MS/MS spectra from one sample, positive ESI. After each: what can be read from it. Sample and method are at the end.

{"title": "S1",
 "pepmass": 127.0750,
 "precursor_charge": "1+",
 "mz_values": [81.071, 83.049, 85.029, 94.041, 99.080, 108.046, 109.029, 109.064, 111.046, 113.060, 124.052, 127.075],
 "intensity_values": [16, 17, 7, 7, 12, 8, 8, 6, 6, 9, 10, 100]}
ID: Composition C7H11O2+; not identified further. Estimated probability 0.97. It comes off at 0.6 min.
Ranked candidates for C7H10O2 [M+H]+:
  32% 5-methylhex-4-ene-2,3-dione, CC(=O)C(=O)C=C(C)C
  11% ethenyl 3-methylbut-2-enoate, C=COC(=O)C=C(C)C
  57% other
Peak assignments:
  81.071 C6H9+ (CH2O2 lost)
  83.049 C5H7O+ (C2H4O lost)
  85.029 C4H5O2+ (C3H6 lost)
  94.041 C6H6O+•
  99.080 C6H11O+ (CO lost)
  109.064 C7H9O+ (H2O lost)
  113.060 C6H9O2+ (CH2 lost)
  127.075 C7H11O2+ precursor

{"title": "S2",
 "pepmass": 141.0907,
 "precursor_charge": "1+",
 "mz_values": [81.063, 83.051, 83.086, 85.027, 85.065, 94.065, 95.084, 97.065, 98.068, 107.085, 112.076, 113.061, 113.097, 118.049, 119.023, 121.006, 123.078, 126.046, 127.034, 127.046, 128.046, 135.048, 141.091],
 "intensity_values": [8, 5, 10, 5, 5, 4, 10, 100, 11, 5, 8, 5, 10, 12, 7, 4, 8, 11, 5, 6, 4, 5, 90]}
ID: Composition C8H13O2+; not identified further. Estimated probability 0.97. It comes off at 1.0 min.
Peak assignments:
  83.086 C6H11+ (C2H2O2 lost)
  85.065 C5H9O+ (C3H4O lost)
  97.065 C6H9O+ (C2H4O lost)
  141.091 C8H13O2+ precursor

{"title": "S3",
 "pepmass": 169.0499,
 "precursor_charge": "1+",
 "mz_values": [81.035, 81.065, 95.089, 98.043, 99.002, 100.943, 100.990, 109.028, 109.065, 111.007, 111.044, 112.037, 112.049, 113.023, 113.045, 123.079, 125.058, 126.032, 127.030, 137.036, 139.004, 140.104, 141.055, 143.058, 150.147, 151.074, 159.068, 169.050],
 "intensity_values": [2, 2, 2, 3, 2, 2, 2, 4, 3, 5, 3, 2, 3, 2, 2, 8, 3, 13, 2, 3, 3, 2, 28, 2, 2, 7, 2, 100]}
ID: Ion C8H9O4+, likely [M+H]+ of C8H8O4; structure open. Estimated probability 0.95. It comes off at 1.4 min.
Ranked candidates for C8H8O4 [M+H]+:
  10% 2,6-Dimethoxyquinone, COC1=CC(=O)C=C(OC)C1=O
  8% 3-methoxy-5-methylcyclohex-5-ene-1,2,4-trione, COC1C(=O)C(=O)C=C(C)C1=O
  7% 3-hydroxy-4-methoxy-6-oxocyclohexa-2,4-diene-1-carbaldehyde, COC1=CC(=O)C(C=O)C=C1O
  3% (2-hydroxy-3-methoxyphenyl) formate, COc1cccc(OC=O)c1O
  72% other
Peak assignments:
  109.028 C6H5O2+ (C2H4O2 lost)
  111.007 C5H3O3+ (C3H6O lost)
  111.044 C6H7O2+ (C2H2O2 lost)
  113.023 C5H5O3+ (C3H4O lost)
  141.055 C7H9O3+ (CO lost)
  169.050 C8H9O4+ precursor

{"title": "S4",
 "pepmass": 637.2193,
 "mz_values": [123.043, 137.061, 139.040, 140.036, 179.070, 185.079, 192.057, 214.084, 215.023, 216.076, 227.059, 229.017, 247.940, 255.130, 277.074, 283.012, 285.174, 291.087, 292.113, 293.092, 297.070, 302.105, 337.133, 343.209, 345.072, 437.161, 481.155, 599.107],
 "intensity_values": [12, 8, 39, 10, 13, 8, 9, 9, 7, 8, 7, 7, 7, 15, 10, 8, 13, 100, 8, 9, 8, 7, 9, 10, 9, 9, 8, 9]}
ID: Unknown. It comes off at 1.6 min.

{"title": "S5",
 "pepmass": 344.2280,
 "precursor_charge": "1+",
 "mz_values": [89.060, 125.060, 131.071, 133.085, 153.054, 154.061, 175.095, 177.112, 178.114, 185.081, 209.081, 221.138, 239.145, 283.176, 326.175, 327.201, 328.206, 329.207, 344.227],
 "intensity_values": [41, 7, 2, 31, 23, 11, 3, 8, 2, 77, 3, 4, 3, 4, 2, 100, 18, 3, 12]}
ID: heptaethylene glycol, OCCOCCOCCOCCOCCOCCOCCO; C14H30O8, [M+NH4]+. No standard was run. Estimated probability 0.91. It comes off at 2.0 min.
Ranked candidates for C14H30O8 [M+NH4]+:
  91% heptaethylene glycol, OCCOCCOCCOCCOCCOCCOCCO
  9% other
Peak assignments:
  89.060 C4H9O2+ (piece *CCOCCO)
  125.060 C7H9O2+
  133.085 C6H13O3+ (piece *CCOCCOCCO)
  153.054 C8H9O3+ (C6H25NO5 lost)
  177.112 C8H17O4+ (piece *CCOCCOCCOCCO)
  185.081 C9H13O4+ (C5H21NO4 lost)
  283.176 C12H27O7+ (piece *OCCOCCOCCOCCOCCOCCO)
  327.201 C14H31O8+ (NH3 lost)
  344.227 C14H34NO8+ precursor

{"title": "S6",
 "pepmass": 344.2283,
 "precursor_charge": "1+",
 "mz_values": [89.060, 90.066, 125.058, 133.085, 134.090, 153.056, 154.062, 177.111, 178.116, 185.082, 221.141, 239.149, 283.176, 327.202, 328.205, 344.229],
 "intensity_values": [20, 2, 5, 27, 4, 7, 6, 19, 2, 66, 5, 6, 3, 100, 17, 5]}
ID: heptaethylene glycol, OCCOCCOCCOCCOCCOCCOCCO; C14H30O8, [M+NH4]+. No standard was run. Estimated probability 0.93. It comes off at 2.0 min.
Ranked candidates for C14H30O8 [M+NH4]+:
  93% heptaethylene glycol, OCCOCCOCCOCCOCCOCCOCCO
  7% other
Peak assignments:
  89.060 C4H9O2+ (piece *CCOCCO)
  133.085 C6H13O3+ (piece *CCOCCOCCO)
  177.111 C8H17O4+ (piece *CCOCCOCCOCCO)
  185.082 C9H13O4+ (C5H21NO4 lost)
  239.149 C10H23O6+ (piece *OCCOCCOCCOCCOCCO)
  327.202 C14H31O8+ (NH3 lost)
  344.229 C14H34NO8+ precursor

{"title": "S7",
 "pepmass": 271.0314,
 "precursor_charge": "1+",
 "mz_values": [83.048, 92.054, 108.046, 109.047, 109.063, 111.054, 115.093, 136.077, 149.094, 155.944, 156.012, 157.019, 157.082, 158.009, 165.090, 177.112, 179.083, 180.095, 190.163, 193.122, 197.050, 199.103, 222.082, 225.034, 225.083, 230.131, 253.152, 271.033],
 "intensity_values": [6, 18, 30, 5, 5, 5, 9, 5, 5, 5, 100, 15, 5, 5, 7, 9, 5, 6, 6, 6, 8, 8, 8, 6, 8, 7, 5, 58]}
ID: sulfamethizole, Cc1nnc(NS(=O)(=O)c2ccc(N)cc2)s1; C9H10N4O2S2, [M+H]+. No standard was run. Estimated probability 1.00. It comes off at 2.0 min.
Ranked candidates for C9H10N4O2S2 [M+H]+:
  100% sulfamethizole, Cc1nnc(NS(=O)(=O)c2ccc(N)cc2)s1
  0% other
Peak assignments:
  83.048 C5H7O+ (C4H4N4OS2 lost)
  156.012 C6H6NO2S+ (piece *S(=O)(=O)c1ccc(N)cc1)
  157.019 C4H5N4OS+ (C5H6OS lost)
  158.009 C6H8NS2+ (C3H3N3O2 lost)
  271.033 C9H11N4O2S2+ precursor

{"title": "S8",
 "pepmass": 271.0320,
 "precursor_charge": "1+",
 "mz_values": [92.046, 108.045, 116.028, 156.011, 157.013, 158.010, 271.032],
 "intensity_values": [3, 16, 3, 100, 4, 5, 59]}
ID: Neutral formula C9H10N4O2S2 ([M+H]+); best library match sulfamethizole, SMILES Cc1nnc(NS(=O)(=O)c2ccc(N)cc2)s1. It comes off at 2.1 min.
Peak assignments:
  108.045 C6H6NO+ (C3H5N3OS2 lost)
  116.028 C3H6N3S+ (C6H5NO2S lost)
  156.011 C6H6NO2S+ (piece *S(=O)(=O)c1ccc(N)cc1)
  158.010 C6H8NS2+ (C3H3N3O2 lost)
  271.032 C9H11N4O2S2+ precursor

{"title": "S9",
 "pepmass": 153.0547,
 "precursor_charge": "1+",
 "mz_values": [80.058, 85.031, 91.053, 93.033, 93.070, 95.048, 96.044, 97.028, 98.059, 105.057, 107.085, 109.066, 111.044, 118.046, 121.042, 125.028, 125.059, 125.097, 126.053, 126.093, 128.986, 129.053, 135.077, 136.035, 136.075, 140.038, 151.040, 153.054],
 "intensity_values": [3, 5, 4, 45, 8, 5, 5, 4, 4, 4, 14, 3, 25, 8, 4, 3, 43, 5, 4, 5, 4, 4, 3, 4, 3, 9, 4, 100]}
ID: Composition C8H9O3+; not identified further. Estimated probability 1.00. It comes off at 2.1 min.
Ranked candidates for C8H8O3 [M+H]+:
  24% Vanillin, COc1cc(C=O)ccc1O
  4% (5-methylidene-4-oxocyclopent-2-en-1-yl) acetate, C=C1C(=O)C=CC1OC(C)=O
  72% other
Peak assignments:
  91.053 C7H7+ (CH2O3 lost)
  93.033 C6H5O+ (C2H4O2 lost)
  97.028 C5H5O2+ (C3H4O lost)
  109.066 C7H9O+ (CO2 lost)
  111.044 C6H7O2+ (C2H2O lost)
  125.059 C7H9O2+ (CO lost)
  153.054 C8H9O3+ precursor

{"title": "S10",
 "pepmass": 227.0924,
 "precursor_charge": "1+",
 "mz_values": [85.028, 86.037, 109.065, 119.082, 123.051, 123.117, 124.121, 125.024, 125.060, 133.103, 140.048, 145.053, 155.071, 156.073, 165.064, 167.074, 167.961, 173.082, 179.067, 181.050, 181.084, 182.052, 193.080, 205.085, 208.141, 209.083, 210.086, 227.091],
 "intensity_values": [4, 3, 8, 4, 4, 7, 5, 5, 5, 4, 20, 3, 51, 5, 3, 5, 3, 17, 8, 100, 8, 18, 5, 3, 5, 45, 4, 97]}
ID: Ion C11H15O5+, likely [M+H]+ of C11H14O5; structure open. Likely class: Organooxygen compounds. Estimated probability 0.95. It comes off at 2.1 min.
Ranked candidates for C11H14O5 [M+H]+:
  33% COc1cc(C(=O)CCO)cc(OC)c1O
  15% 3-hydroxy-1-(2-hydroxy-4,5-dimethoxyphenyl)propan-1-one, COc1cc(O)c(C(=O)CCO)cc1OC
  6% 3-hydroxy-1-(3-hydroxy-4,5-dimethoxyphenyl)propan-1-one, COc1cc(C(=O)CCO)cc(O)c1OC
  3% 3-hydroxy-1-(2-hydroxy-4,6-dimethoxyphenyl)propan-1-one, COc1cc(O)c(C(=O)CCO)c(OC)c1
  43% other
Peak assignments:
  85.028 C4H5O2+ (C7H10O3 lost)
  109.065 C7H9O+ (C4H6O4 lost)
  125.060 C7H9O2+ (C4H6O3 lost)
  140.048 C7H8O3+•
  155.071 C8H11O3+ (C3H4O2 lost)
  173.082 C8H13O4+ (C3H2O lost)
  181.050 C9H9O4+ (C2H6O lost)
  227.091 C11H15O5+ precursor

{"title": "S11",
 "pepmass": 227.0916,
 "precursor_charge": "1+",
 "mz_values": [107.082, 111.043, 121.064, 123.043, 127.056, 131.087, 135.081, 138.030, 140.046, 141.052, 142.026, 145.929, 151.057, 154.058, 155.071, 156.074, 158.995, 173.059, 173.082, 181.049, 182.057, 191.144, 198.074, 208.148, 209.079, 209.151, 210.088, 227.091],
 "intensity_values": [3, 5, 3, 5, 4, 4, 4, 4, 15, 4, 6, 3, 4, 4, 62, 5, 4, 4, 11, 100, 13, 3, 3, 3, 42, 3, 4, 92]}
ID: Ion C11H15O5+, likely [M+H]+ of C11H14O5; structure open. Estimated probability 0.96. It comes off at 2.2 min.
Ranked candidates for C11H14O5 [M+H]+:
  33% COc1cc(C(=O)CCO)cc(OC)c1O
  15% 3-hydroxy-1-(2-hydroxy-4,5-dimethoxyphenyl)propan-1-one, COc1cc(O)c(C(=O)CCO)cc1OC
  6% 3-hydroxy-1-(3-hydroxy-4,5-dimethoxyphenyl)propan-1-one, COc1cc(C(=O)CCO)cc(O)c1OC
  3% 3-hydroxy-1-(2-hydroxy-4,6-dimethoxyphenyl)propan-1-one, COc1cc(O)c(C(=O)CCO)c(OC)c1
  43% other
Peak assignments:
  111.043 C6H7O2+ (C5H8O3 lost)
  135.081 C9H11O+ (C2H4O4 lost)
  155.071 C8H11O3+ (C3H4O2 lost)
  173.082 C8H13O4+ (C3H2O lost)
  181.049 C9H9O4+ (C2H6O lost)
  182.057 C9H10O4+•
  227.091 C11H15O5+ precursor

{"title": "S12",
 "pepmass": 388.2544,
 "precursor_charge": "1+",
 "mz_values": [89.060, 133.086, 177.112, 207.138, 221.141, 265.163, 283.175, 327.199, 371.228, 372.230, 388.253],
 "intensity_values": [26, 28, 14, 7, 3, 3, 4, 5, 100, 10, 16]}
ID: Octaethylene glycol, OCCOCCOCCOCCOCCOCCOCCOCCO; C16H34O9, [M+NH4]+. No standard was run. Estimated probability 0.90. It comes off at 2.2 min.
Ranked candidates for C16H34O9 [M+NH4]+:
  90% Octaethylene glycol, OCCOCCOCCOCCOCCOCCOCCOCCO
  10% other
Peak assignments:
  89.060 C4H9O2+ (piece *CCOCCO)
  133.086 C6H13O3+ (piece *CCOCCOCCO)
  177.112 C8H17O4+ (piece *CCOCCOCCOCCO)
  207.138 C13H19O2+ (C3H19NO7 lost)
  283.175 C12H27O7+ (piece *OCCOCCOCCOCCOCCOCCO)
  371.228 C16H35O9+ (NH3 lost)
  388.253 C16H38NO9+ precursor

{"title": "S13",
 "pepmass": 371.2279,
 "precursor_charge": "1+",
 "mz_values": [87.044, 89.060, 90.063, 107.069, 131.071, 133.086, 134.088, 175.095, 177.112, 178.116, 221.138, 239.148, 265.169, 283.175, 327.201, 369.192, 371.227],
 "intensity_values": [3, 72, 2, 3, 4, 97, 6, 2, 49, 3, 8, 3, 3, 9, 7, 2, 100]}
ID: Composition C16H35O9+; not identified further. Estimated probability 0.99. It comes off at 2.2 min.
Peak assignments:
  89.060 C4H9O2+
  131.071 C6H11O3+
  133.086 C6H13O3+
  177.112 C8H17O4+ (C8H18O5 lost)
  221.138 C10H21O5+ (C6H14O4 lost)
  283.175 C12H27O7+ (C4H8O2 lost)
  327.201 C14H31O8+ (C2H4O lost)
  371.227 C16H35O9+ precursor

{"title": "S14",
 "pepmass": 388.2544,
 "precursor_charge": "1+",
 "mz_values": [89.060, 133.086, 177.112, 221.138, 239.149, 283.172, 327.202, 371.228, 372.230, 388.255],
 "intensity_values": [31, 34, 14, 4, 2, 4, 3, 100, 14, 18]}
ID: Octaethylene glycol, OCCOCCOCCOCCOCCOCCOCCOCCO; C16H34O9, [M+NH4]+. No standard was run. Likely class: Organooxygen compounds. Estimated probability 0.91. It comes off at 2.3 min.
Ranked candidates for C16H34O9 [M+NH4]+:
  91% Octaethylene glycol, OCCOCCOCCOCCOCCOCCOCCOCCO
  9% other
Peak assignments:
  89.060 C4H9O2+ (piece *CCOCCO)
  133.086 C6H13O3+ (piece *CCOCCOCCO)
  177.112 C8H17O4+ (piece *CCOCCOCCOCCO)
  371.228 C16H35O9+ (NH3 lost)
  388.255 C16H38NO9+ precursor

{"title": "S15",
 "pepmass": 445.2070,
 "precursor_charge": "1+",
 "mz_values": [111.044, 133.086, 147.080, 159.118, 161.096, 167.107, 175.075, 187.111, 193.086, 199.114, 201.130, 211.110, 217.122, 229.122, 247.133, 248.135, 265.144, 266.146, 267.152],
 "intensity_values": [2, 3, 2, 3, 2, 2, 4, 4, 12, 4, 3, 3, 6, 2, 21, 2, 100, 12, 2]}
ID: C21H32O10, [M+H]+: CC(C=CC1(O)C2(C)COC1(C)CC(OC1OC(CO)C(O)C(O)C1O)C2)=CC(=O)O or an isomer (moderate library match). It comes off at 2.3 min.
Peak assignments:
  111.044 C6H7O2+
  147.080 C10H11O+
  161.096 C11H13O+
  175.075 C11H11O2+
  193.086 C11H13O3+
  217.122 C14H17O2+
  229.122 C15H17O2+
  247.133 C15H19O3+ (C6H14O7 lost)
  265.144 C15H21O4+ (C6H12O6 lost)

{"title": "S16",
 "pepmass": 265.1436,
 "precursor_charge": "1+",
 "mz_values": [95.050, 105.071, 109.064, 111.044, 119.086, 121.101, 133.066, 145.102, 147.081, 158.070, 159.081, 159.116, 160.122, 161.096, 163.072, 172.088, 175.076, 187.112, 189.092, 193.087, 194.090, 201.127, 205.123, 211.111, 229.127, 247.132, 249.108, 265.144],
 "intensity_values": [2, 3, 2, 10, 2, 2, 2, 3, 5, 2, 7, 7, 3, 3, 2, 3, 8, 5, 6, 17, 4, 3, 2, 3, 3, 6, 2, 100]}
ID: Composition C15H21O4+; not identified further. Estimated probability 1.00. It comes off at 2.3 min.
Peak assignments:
  95.050 C6H7O+ (C9H14O3 lost)
  105.071 C8H9+ (C7H12O4 lost)
  109.064 C7H9O+ (C8H12O3 lost)
  111.044 C6H7O2+ (C9H14O2 lost)
  119.086 C9H11+ (C6H10O4 lost)
  121.101 C9H13+ (C6H8O4 lost)
  145.102 C11H13+ (C4H8O4 lost)
  147.081 C10H11O+ (C5H10O3 lost)
  159.081 C11H11O+ (C4H10O3 lost)
  161.096 C11H13O+ (C4H8O3 lost)
  172.088 C12H12O+•
  175.076 C11H11O2+ (C4H10O2 lost)
  187.112 C13H15O+ (C2H6O3 lost)
  189.092 C12H13O2+ (C3H8O2 lost)
  193.087 C11H13O3+ (C4H8O lost)
  201.127 C14H17O+ (CH2O2 + H2O lost)
  205.123 C13H17O2+ (C2H4O2 lost)
  211.111 C15H15O+ (3 H2O lost)
  247.132 C15H19O3+ (H2O lost)
  265.144 C15H21O4+ precursor

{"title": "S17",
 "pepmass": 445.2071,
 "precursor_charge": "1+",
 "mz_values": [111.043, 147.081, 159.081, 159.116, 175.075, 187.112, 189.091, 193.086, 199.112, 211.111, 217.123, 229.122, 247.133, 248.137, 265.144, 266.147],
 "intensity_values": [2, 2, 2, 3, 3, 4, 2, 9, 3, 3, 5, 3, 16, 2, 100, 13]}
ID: [M+H]+ of C21H32O10; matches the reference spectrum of CC(C=CC1(O)C2(C)COC1(C)CC(OC1OC(CO)C(O)C(O)C1O)C2)=CC(=O)O. No standard was run, so an isomer is possible. It comes off at 2.3 min.
Peak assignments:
  111.043 C6H7O2+
  187.112 C13H15O+
  193.086 C11H13O3+
  199.112 C14H15O+
  211.111 C15H15O+
  217.123 C14H17O2+
  229.122 C15H17O2+
  247.133 C15H19O3+ (C6H14O7 lost)
  265.144 C15H21O4+ (C6H12O6 lost)

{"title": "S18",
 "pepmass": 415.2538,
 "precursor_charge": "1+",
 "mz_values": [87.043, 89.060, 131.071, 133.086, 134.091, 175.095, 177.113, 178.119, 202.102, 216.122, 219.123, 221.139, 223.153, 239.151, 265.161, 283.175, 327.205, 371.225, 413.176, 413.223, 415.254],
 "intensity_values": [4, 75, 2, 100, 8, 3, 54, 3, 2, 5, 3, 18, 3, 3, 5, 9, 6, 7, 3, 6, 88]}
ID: Level 2: Nonaethylene glycol | C18H38O10 | [M+H]+ | O(CCO)CCOCCOCCOCCOCCOCCOCCOCCO. It comes off at 2.4 min.
Peak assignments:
  87.043 C4H7O2+
  89.060 C4H9O2+ (piece *CCOCCO)
  131.071 C6H11O3+
  133.086 C6H13O3+ (piece *CCOCCOCCO)
  177.113 C8H17O4+ (piece *CCOCCOCCOCCO)
  219.123 C10H19O5+ (C8H20O5 lost)
  221.139 C10H21O5+ (piece *CCOCCOCCOCCOCCO)
  283.175 C12H27O7+ (piece *OCCOCCOCCOCCOCCOCCO)
  415.254 C18H39O10+ precursor

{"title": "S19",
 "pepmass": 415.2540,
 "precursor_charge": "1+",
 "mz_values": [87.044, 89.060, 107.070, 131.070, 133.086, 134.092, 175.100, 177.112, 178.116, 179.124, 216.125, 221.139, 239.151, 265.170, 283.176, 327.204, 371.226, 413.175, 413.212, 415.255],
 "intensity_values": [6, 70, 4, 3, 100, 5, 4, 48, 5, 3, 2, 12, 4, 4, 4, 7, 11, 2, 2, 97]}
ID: C18H38O10, seen as [M+H]+. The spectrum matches Nonaethylene glycol, OCCOCCOCCOCCOCCOCCOCCOCCOCCO (MSI level 2). It comes off at 2.4 min.
Peak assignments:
  87.044 C4H7O2+
  89.060 C4H9O2+ (piece *CCOCCO)
  107.070 C4H11O3+ (piece *OCCOCCO)
  131.070 C6H11O3+
  133.086 C6H13O3+ (piece *CCOCCOCCO)
  177.112 C8H17O4+ (piece *CCOCCOCCOCCO)
  221.139 C10H21O5+ (piece *CCOCCOCCOCCOCCO)
  283.176 C12H27O7+ (piece *OCCOCCOCCOCCOCCOCCO)
  371.226 C16H35O9+ (C2H4O lost)

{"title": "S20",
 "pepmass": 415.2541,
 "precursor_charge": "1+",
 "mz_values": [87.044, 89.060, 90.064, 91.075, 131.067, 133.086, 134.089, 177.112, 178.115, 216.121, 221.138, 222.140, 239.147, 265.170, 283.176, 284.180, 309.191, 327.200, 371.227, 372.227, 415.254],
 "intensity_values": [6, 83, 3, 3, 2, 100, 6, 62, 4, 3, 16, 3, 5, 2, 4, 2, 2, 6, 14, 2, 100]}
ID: Nonaethylene glycol, C18H38O10, [M+H]+, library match (level 2). SMILES OCCOCCOCCOCCOCCOCCOCCOCCOCCO. It comes off at 2.4 min.
Peak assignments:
  87.044 C4H7O2+
  89.060 C4H9O2+ (piece *CCOCCO)
  91.075 C4H11O2+ (piece *CCOCCO)
  133.086 C6H13O3+ (piece *CCOCCOCCO)
  177.112 C8H17O4+ (piece *CCOCCOCCOCCO)
  221.138 C10H21O5+ (piece *CCOCCOCCOCCOCCO)
  283.176 C12H27O7+ (piece *OCCOCCOCCOCCOCCOCCO)
  309.191 C14H29O7+ (piece *CCOCCOCCOCCOCCOCCOCCO)
  371.227 C16H35O9+ (C2H4O lost)
  415.254 C18H39O10+ precursor

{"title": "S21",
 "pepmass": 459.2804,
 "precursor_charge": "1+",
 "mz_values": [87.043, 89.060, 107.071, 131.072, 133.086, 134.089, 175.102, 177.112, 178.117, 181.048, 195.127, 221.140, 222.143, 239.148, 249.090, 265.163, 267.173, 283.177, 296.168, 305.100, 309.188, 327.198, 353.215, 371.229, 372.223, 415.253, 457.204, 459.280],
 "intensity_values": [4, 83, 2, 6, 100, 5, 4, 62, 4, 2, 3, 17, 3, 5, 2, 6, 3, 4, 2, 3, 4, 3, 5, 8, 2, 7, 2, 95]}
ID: decaethylene glycol, C20H42O11, [M+H]+, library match (level 2). SMILES OCCOCCOCCOCCOCCOCCOCCOCCOCCOCCO. It comes off at 2.5 min.
Peak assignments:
  89.060 C4H9O2+ (piece *CCOCCO)
  107.071 C4H11O3+ (piece *OCCOCCO)
  133.086 C6H13O3+ (piece *CCOCCOCCO)
  177.112 C8H17O4+ (piece *CCOCCOCCOCCO)
  371.229 C16H35O9+ (piece *OCCOCCOCCOCCOCCOCCOCCOCCO)
  415.253 C18H39O10+ (C2H4O lost)
  459.280 C20H43O11+ precursor

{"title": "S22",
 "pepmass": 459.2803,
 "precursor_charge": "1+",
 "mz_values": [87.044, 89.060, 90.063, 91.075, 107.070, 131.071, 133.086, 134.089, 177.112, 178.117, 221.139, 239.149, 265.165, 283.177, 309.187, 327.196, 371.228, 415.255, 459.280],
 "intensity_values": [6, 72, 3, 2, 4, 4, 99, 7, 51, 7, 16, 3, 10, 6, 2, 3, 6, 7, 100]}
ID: Level 2: decaethylene glycol | C20H42O11 | [M+H]+ | OCCOCCOCCOCCOCCOCCOCCOCCOCCOCCO. It comes off at 2.5 min.
Peak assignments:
  87.044 C4H7O2+
  89.060 C4H9O2+ (piece *CCOCCO)
  91.075 C4H11O2+ (piece *CCOCCO)
  107.070 C4H11O3+ (piece *OCCOCCO)
  131.071 C6H11O3+
  133.086 C6H13O3+ (piece *CCOCCOCCO)
  177.112 C8H17O4+ (piece *CCOCCOCCOCCO)
  221.139 C10H21O5+ (piece *CCOCCOCCOCCOCCO)
  239.149 C10H23O6+ (piece *OCCOCCOCCOCCOCCO)
  265.165 C12H25O6+ (piece *CCOCCOCCOCCOCCOCCO)
  371.228 C16H35O9+ (piece *OCCOCCOCCOCCOCCOCCOCCOCCO)
  415.255 C18H39O10+ (C2H4O lost)
  459.280 C20H43O11+ precursor
